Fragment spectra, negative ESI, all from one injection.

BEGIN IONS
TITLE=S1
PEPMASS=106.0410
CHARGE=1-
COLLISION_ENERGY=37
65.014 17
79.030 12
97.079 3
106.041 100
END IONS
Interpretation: Ion C5H4N3-, likely [M-H]- of C5H5N3; structure open. Confidence 0.95. Retention time: 3.5 min.
Peak assignments: m/z 106.041 precursor; m/z 79.030 C4H3N2- loss of HCN; m/z 65.014 C3HN2- loss of C2H3N

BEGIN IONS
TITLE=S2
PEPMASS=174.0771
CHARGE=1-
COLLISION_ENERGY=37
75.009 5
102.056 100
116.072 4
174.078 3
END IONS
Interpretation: Ion C7H12NO4-, likely [M-H]- of C7H13NO4; structure open. Confidence 0.98. Retention time: 3.5 min.
Peak assignments: m/z 174.078 precursor; m/z 116.072 C5H10NO2- loss of C2H2O2; m/z 102.056 C4H8NO2- loss of C3H4O2; m/z 75.009 C2H3O3- loss of C5H9NO

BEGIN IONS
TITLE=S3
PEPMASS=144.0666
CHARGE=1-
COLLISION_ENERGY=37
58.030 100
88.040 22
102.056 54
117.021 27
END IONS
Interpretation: Ion C6H10NO3-, likely [M-H]- of C6H11NO3; structure open. Confidence 0.99. Retention time: 3.5 min.
Peak assignments: m/z 102.056 C4H8NO2- loss of C2H2O; m/z 88.040 C3H6NO2- loss of C3H4O; m/z 58.030 C2H4NO- loss of C4H6O2
Chance of each structure for C6H11NO3 [M-H]-: 31% 4-acetamidobutanoate, CC(=O)NCCCC(=O)O; 12% 3-acetamidobutanoic acid, CC(=O)NC(C)CC(=O)O; 6% 2-acetamidobutanoic acid, CCC(NC(C)=O)C(=O)O; 51% not listed

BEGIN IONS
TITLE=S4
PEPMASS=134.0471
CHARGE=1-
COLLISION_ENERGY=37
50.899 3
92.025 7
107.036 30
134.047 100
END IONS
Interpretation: Ion formula C5H4N5-; adduct and structure open. Confidence 1.00. Retention time: 3.6 min.
Peak assignments: m/z 134.047 precursor; m/z 107.036 C4H3N4- loss of HCN; m/z 92.025 C4H2N3- loss of CH2N2

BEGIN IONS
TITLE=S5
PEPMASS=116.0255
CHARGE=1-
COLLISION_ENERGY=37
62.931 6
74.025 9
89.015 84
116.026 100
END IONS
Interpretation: Ion C6H2N3-, likely [M-H]- of C6H3N3; structure open. Confidence 0.98. Retention time: 3.7 min.
Chance of each structure for C6H3N3 [M-H]-: 10% prop-1-ene-1,1,3-tricarbonitrile, N#CCC=C(C#N)C#N; 4% 1H-pyrrole-3,4-dicarbonitrile, N#Cc1c[nH]cc1C#N; 3% 1H-pyrrole-2,3-dicarbonitrile, N#Cc1cc[nH]c1C#N; 83% not listed

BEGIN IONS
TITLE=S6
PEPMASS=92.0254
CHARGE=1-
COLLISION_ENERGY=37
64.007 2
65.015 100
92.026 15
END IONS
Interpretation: Ion C4H2N3-, likely [M-H]- of C4H3N3; structure open. Class: Organonitrogen compounds. Confidence 0.99. Retention time: 3.7 min.
Peak assignments: m/z 92.026 precursor; m/z 65.015 C3HN2- loss of HCN
Chance of each structure for C4H3N3 [M-H]-: 29% 2-(aminomethylidene)propanedinitrile, N#CC(C#N)=CN; 5% 2-aminobut-2-enedinitrile, N#CC=C(N)C#N; 4% 1H-pyrazole-4-carbonitrile, N#Cc1cn[nH]c1; 62% not listed

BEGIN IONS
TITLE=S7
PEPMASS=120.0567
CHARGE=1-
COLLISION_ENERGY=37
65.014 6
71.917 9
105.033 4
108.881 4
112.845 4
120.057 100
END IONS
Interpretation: Unknown. Retention time: 3.7 min.

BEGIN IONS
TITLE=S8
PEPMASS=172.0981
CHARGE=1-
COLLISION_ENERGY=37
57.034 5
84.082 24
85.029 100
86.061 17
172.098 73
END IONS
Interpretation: Ion C8H14NO3-, likely [M-H]- of C8H15NO3; structure open. Confidence 0.99. Retention time: 3.9 min.
Peak assignments: m/z 172.098 precursor; m/z 86.061 C4H8NO- loss of C4H6O2; m/z 85.029 C4H5O2- loss of C4H9NO; m/z 84.082 C5H10N- loss of C3H4O3; m/z 57.034 C3H5O-
Chance of each structure for C8H15NO3 [M-H]-: 33% CC(C)(C(=O)O)N1CCOCC1; 67% not listed

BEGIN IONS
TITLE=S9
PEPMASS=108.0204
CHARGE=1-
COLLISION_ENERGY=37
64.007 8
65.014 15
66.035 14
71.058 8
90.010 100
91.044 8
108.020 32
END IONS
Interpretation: Ion C4H2N3O-, likely [M-H]- of C4H3N3O; structure open. Confidence 0.98. Retention time: 3.9 min.
Peak assignments: m/z 108.020 precursor; m/z 90.010 C4N3- loss of H2O; m/z 65.014 C3HN2- loss of HNCO
Chance of each structure for C4H3N3O [M-H]-: 20% 2-[amino(hydroxy)methylidene]propanedinitrile, N#CC(C#N)=C(N)O; 11% N#CCC(C#N)=NO (in silico); 7% 2-[(hydroxyamino)methylidene]propanedinitrile, N#CC(C#N)=CNO; 62% not listed

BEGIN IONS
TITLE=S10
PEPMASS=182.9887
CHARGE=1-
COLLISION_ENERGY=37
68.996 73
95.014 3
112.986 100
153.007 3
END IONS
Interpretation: Ion formula C3HF6O2-; adduct and structure open. Confidence 0.99. Retention time: 3.9 min.
Peak assignments: m/z 112.986 C2F3O2- loss of CHF3; m/z 68.996 CF3-

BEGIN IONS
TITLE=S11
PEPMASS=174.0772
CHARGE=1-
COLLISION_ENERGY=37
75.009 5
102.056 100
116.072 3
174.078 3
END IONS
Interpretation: Ion C7H12NO4-, likely [M-H]- of C7H13NO4; structure open. Confidence 0.98. Retention time: 3.9 min.
Peak assignments: m/z 174.078 precursor; m/z 102.056 C4H8NO2- loss of C3H4O2; m/z 75.009 C2H3O3- loss of C5H9NO

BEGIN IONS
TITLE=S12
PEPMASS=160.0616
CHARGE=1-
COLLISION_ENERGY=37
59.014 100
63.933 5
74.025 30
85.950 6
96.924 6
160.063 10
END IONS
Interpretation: Ion formula C6H10NO4-; adduct and structure open. Confidence 0.98. Retention time: 3.9 min.
Peak assignments: m/z 160.063 precursor; m/z 74.025 C2H4NO2- loss of C4H6O2; m/z 59.014 C2H3O2-

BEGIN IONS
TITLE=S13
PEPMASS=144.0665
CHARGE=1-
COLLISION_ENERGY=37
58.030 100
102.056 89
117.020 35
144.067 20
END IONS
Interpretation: Ion C6H10NO3-, likely [M-H]- of C6H11NO3; structure open. Confidence 1.00. Retention time: 4.0 min.
Peak assignments: m/z 144.067 precursor; m/z 102.056 C4H8NO2- loss of C2H2O; m/z 58.030 C2H4NO- loss of C4H6O2
Chance of each structure for C6H11NO3 [M-H]-: 31% 4-acetamidobutanoate, CC(=O)NCCCC(=O)O; 12% 3-acetamidobutanoic acid, CC(=O)NC(C)CC(=O)O; 6% 2-acetamidobutanoic acid, CCC(NC(C)=O)C(=O)O; 51% not listed

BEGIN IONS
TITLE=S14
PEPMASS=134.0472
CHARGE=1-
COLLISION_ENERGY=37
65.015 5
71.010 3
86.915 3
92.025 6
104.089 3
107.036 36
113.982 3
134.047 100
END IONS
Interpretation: Ion formula C5H4N5-; adduct and structure open. Confidence 1.00. Retention time: 4.0 min.
Peak assignments: m/z 134.047 precursor; m/z 107.036 C4H3N4- loss of HCN; m/z 92.025 C4H2N3- loss of CH2N2; m/z 65.015 C3HN2- loss of C2H3N3

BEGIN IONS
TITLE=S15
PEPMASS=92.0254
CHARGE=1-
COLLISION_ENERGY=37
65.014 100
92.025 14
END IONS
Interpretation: Ion C4H2N3-, likely [M-H]- of C4H3N3; structure open. Confidence 0.99. Retention time: 4.2 min.
Peak assignments: m/z 92.025 precursor; m/z 65.014 C3HN2- loss of HCN
Chance of each structure for C4H3N3 [M-H]-: 29% 2-(aminomethylidene)propanedinitrile, N#CC(C#N)=CN; 5% 2-aminobut-2-enedinitrile, N#CC=C(N)C#N; 4% 1H-pyrazole-4-carbonitrile, N#Cc1cn[nH]c1; 62% not listed

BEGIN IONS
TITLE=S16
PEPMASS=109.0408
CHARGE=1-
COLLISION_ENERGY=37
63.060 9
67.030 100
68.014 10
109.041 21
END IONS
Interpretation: Ion C5H5N2O-, likely [M-H]- of C5H6N2O; structure open. Confidence 0.99. Retention time: 4.2 min.
Peak assignments: m/z 109.041 precursor; m/z 68.014 C3H2NO- loss of C2H3N; m/z 67.030 C3H3N2- loss of C2H2O
Chance of each structure for C5H6N2O [M-H]-: 34% 1-Acetylimidazole, CC(=O)n1ccnc1; 66% not listed

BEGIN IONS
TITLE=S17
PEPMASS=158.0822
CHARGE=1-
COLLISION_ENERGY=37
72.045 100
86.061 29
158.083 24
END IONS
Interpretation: Ion C7H12NO3-, likely [M-H]- of C7H13NO3; structure open. Confidence 0.97. Retention time: 4.2 min.
Peak assignments: m/z 158.083 precursor; m/z 86.061 C4H8NO- loss of C3H4O2; m/z 72.045 C3H6NO- loss of C4H6O2

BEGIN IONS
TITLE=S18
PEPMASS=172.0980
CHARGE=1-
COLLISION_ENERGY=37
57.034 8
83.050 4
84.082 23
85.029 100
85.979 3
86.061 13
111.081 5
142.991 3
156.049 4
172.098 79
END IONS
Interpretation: Ion C8H14NO3-, likely [M-H]- of C8H15NO3; structure open. Confidence 0.99. Retention time: 4.3 min.
Peak assignments: m/z 172.098 precursor; m/z 111.081 C7H11O- loss of CH3NO2; m/z 86.061 C4H8NO- loss of C4H6O2; m/z 85.029 C4H5O2- loss of C4H9NO; m/z 84.082 C5H10N- loss of C3H4O3; m/z 57.034 C3H5O-
Chance of each structure for C8H15NO3 [M-H]-: 33% CC(C)(C(=O)O)N1CCOCC1; 67% not listed

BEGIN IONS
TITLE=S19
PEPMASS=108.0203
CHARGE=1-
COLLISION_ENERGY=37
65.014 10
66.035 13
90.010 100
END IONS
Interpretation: Ion C4H2N3O-, likely [M-H]- of C4H3N3O; structure open. Confidence 0.98. Retention time: 4.3 min.
Peak assignments: m/z 90.010 C4N3- loss of H2O; m/z 65.014 C3HN2- loss of HNCO
Chance of each structure for C4H3N3O [M-H]-: 20% 2-[amino(hydroxy)methylidene]propanedinitrile, N#CC(C#N)=C(N)O; 11% N#CCC(C#N)=NO (in silico); 7% 2-[(hydroxyamino)methylidene]propanedinitrile, N#CC(C#N)=CNO; 62% not listed

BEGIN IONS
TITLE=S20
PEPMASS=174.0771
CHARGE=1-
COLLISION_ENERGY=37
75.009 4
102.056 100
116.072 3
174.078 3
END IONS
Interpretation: Ion C7H12NO4-, likely [M-H]- of C7H13NO4; structure open. Class: Carboxylic acids and derivatives. Confidence 0.98. Retention time: 4.3 min.
Peak assignments: m/z 174.078 precursor; m/z 102.056 C4H8NO2- loss of C3H4O2; m/z 75.009 C2H3O3- loss of C5H9NO

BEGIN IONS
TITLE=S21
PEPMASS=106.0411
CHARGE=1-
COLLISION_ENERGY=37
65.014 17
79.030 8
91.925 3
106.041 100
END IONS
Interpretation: Ion C5H4N3-, likely [M-H]- of C5H5N3; structure open. Confidence 0.95. Retention time: 4.3 min.
Peak assignments: m/z 106.041 precursor; m/z 79.030 C4H3N2- loss of HCN; m/z 65.014 C3HN2- loss of C2H3N
Chance of each structure for C5H5N3 [M-H]-: 7% 5H-imidazo[1,2-b]pyrazole, c1cn2[nH]ccc2n1; 3% 5-methyl-1H-pyrazole-3-carbonitrile, Cc1cc(C#N)n[nH]1; 90% not listed

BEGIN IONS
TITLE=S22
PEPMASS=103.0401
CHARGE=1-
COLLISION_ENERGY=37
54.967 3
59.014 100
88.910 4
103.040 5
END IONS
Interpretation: Ion formula C4H7O3-; adduct and structure open. Confidence 1.00. Retention time: 4.3 min.
Peak assignments: m/z 103.040 precursor; m/z 59.014 C2H3O2- loss of C2H4O

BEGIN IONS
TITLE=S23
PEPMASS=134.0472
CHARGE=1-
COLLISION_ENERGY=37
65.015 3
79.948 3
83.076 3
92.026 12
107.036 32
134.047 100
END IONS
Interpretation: Ion formula C5H4N5-; adduct and structure open. Confidence 1.00. Retention time: 4.4 min.
Peak assignments: m/z 134.047 precursor; m/z 107.036 C4H3N4- loss of HCN; m/z 92.026 C4H2N3- loss of CH2N2; m/z 65.015 C3HN2- loss of C2H3N3

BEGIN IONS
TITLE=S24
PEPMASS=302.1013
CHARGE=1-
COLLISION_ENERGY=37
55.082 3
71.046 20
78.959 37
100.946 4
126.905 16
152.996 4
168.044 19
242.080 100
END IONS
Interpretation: Ion formula C9H21NO8P-; adduct and structure open. Confidence 1.00. Retention time: 4.5 min.
Peak assignments: m/z 242.080 C7H17NO6P- loss of C2H4O2; m/z 168.044 C4H11NO4P-; m/z 152.996 C3H6O5P-; m/z 78.959 O3P-
Chance of each structure: 28% Glycero-3-phosphocholine, C[N+](C)(C)CCOP(=O)([O-])OCC(O)CO as [M+HCOO]-; 9% CN(C)CCOP(=O)(O)OCC(O)CO as [M+CH3COO]-; 5% beta-glycerylphosphocholine, C[N+](C)(C)CCOP(=O)([O-])OC(CO)CO as [M+HCOO]-; 58% not listed

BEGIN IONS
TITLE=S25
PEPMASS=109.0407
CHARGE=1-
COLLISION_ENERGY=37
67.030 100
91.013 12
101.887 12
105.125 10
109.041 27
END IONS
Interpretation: Ion C5H5N2O-, likely [M-H]- of C5H6N2O; structure open. Confidence 0.96. Retention time: 4.6 min.
Peak assignments: m/z 109.041 precursor; m/z 67.030 C3H3N2- loss of C2H2O
Chance of each structure for C5H6N2O [M-H]-: 16% 1-Acetylimidazole, CC(=O)n1ccnc1; 3% 1-(2H-imidazol-2-yl)ethanone, CC(=O)C1N=CC=N1; 81% not listed

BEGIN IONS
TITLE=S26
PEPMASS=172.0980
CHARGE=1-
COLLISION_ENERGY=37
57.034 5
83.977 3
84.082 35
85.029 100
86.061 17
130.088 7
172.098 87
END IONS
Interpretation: Ion C8H14NO3-, likely [M-H]- of C8H15NO3; structure open. Confidence 0.99. Retention time: 4.7 min.
Peak assignments: m/z 172.098 precursor; m/z 130.088 C6H12NO2- loss of C2H2O; m/z 86.061 C4H8NO- loss of C4H6O2; m/z 85.029 C4H5O2- loss of C4H9NO; m/z 84.082 C5H10N- loss of C3H4O3; m/z 57.034 C3H5O-
Chance of each structure for C8H15NO3 [M-H]-: 33% CC(C)(C(=O)O)N1CCOCC1; 67% not listed

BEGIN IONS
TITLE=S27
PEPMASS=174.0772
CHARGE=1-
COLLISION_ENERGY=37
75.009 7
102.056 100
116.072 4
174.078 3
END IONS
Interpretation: Ion C7H12NO4-, likely [M-H]- of C7H13NO4; structure open. Confidence 0.98. Retention time: 4.7 min.
Peak assignments: m/z 174.078 precursor; m/z 102.056 C4H8NO2- loss of C3H4O2; m/z 75.009 C2H3O3- loss of C5H9NO

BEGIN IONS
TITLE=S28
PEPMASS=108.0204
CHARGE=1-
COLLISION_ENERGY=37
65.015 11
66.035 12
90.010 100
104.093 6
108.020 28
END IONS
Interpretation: Ion C4H2N3O-, likely [M-H]- of C4H3N3O; structure open. Confidence 0.98. Retention time: 4.7 min.
Peak assignments: m/z 108.020 precursor; m/z 90.010 C4N3- loss of H2O; m/z 65.015 C3HN2- loss of HNCO
Chance of each structure for C4H3N3O [M-H]-: 20% 2-[amino(hydroxy)methylidene]propanedinitrile, N#CC(C#N)=C(N)O; 11% N#CCC(C#N)=NO (in silico); 7% 2-[(hydroxyamino)methylidene]propanedinitrile, N#CC(C#N)=CNO; 62% not listed

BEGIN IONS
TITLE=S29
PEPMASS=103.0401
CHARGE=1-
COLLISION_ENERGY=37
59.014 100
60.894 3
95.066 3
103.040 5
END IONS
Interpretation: Ion formula C4H7O3-; adduct and structure open. Confidence 1.00. Retention time: 4.7 min.
Peak assignments: m/z 103.040 precursor; m/z 59.014 C2H3O2- loss of C2H4O

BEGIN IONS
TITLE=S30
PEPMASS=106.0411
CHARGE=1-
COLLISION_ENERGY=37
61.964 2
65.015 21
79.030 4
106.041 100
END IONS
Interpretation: Ion C5H4N3-, likely [M-H]- of C5H5N3; structure open. Confidence 0.95. Retention time: 4.8 min.
Peak assignments: m/z 106.041 precursor; m/z 79.030 C4H3N2- loss of HCN; m/z 65.015 C3HN2- loss of C2H3N
Chance of each structure for C5H5N3 [M-H]-: 23% 5H-imidazo[1,2-b]pyrazole, c1cn2[nH]ccc2n1; 4% 5-methyl-1H-pyrazole-3-carbonitrile, Cc1cc(C#N)n[nH]1; 4% 2-ethanimidoylpropanedinitrile, CC(=N)C(C#N)C#N; 69% not listed

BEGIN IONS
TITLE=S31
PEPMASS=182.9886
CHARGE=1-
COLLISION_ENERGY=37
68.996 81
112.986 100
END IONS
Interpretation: Ion formula C3HF6O2-; adduct and structure open. Confidence 0.96. Retention time: 4.8 min.
Peak assignments: m/z 112.986 C2F3O2- loss of CHF3; m/z 68.996 CF3-

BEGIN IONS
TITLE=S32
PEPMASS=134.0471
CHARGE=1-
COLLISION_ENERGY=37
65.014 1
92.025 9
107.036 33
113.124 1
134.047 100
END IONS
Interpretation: Ion formula C5H4N5-; adduct and structure open. Confidence 1.00. Retention time: 4.8 min.
Peak assignments: m/z 134.047 precursor; m/z 107.036 C4H3N4- loss of HCN; m/z 92.025 C4H2N3- loss of CH2N2

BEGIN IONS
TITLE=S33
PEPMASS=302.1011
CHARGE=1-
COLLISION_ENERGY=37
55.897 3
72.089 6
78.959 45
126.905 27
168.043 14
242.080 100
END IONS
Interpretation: Ion formula C9H21NO8P-; adduct and structure open. Confidence 1.00. Retention time: 4.9 min.
Peak assignments: m/z 242.080 C7H17NO6P- loss of C2H4O2; m/z 168.043 C4H11NO4P-; m/z 78.959 O3P-
Chance of each structure: 28% Glycero-3-phosphocholine, C[N+](C)(C)CCOP(=O)([O-])OCC(O)CO as [M+HCOO]-; 9% CN(C)CCOP(=O)(O)OCC(O)CO as [M+CH3COO]-; 5% beta-glycerylphosphocholine, C[N+](C)(C)CCOP(=O)([O-])OC(CO)CO as [M+HCOO]-; 58% not listed

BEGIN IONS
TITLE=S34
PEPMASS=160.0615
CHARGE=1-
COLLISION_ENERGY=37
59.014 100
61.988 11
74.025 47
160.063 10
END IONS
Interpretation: Ion formula C6H10NO4-; adduct and structure open. Confidence 1.00. Retention time: 4.9 min.
Peak assignments: m/z 160.063 precursor; m/z 74.025 C2H4NO2- loss of C4H6O2; m/z 59.014 C2H3O2-

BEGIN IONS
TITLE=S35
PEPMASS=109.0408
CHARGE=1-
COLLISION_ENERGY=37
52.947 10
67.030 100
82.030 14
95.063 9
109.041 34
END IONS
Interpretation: Ion C5H5N2O-, likely [M-H]- of C5H6N2O; structure open. Confidence 0.99. Retention time: 5.1 min.
Peak assignments: m/z 109.041 precursor; m/z 82.030 C4H4NO- loss of HCN; m/z 67.030 C3H3N2- loss of C2H2O
Chance of each structure for C5H6N2O [M-H]-: 27% 1-Acetylimidazole, CC(=O)n1ccnc1; 73% not listed

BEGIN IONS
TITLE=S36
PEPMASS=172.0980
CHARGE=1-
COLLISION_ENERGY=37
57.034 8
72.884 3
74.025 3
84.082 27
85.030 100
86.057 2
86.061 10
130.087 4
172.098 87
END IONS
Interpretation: Ion C8H14NO3-, likely [M-H]- of C8H15NO3; structure open. Confidence 0.98. Retention time: 5.1 min.
Peak assignments: m/z 172.098 precursor; m/z 86.061 C4H8NO- loss of C4H6O2; m/z 85.030 C4H5O2- loss of C4H9NO; m/z 84.082 C5H10N- loss of C3H4O3; m/z 57.034 C3H5O-
Chance of each structure for C8H15NO3 [M-H]-: 32% CC(C)(C(=O)O)N1CCOCC1; 68% not listed

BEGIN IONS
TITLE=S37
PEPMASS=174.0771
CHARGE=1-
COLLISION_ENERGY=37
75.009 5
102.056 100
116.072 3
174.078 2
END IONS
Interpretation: Ion C7H12NO4-, likely [M-H]- of C7H13NO4; structure open. Confidence 0.98. Retention time: 5.1 min.
Peak assignments: m/z 174.078 precursor; m/z 102.056 C4H8NO2- loss of C3H4O2; m/z 75.009 C2H3O3- loss of C5H9NO

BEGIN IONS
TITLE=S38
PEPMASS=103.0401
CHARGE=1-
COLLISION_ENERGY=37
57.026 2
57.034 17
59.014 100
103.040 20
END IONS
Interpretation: Ion formula C4H7O3-; adduct and structure open. Confidence 1.00. Retention time: 5.2 min.
Peak assignments: m/z 103.040 precursor; m/z 59.014 C2H3O2- loss of C2H4O; m/z 57.034 C3H5O- loss of CH2O2

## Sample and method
Sample origin: Mus musculus
MS platform: Thermo Q Exactive Plus Orbitrap
Run details: time: 60 min after glutamine; treatment: 5 mM glutamine resupply after glutamine-free medium; material: primary hepatocytes; genotype: GLS2 knockout; chromatography: Other; HILICpak VT50 2D column (150 mm x 2.0 mm, 5 µm particle size, Shodex, Japan)
Project: GLS2KO vs WT mouse hepatocytes
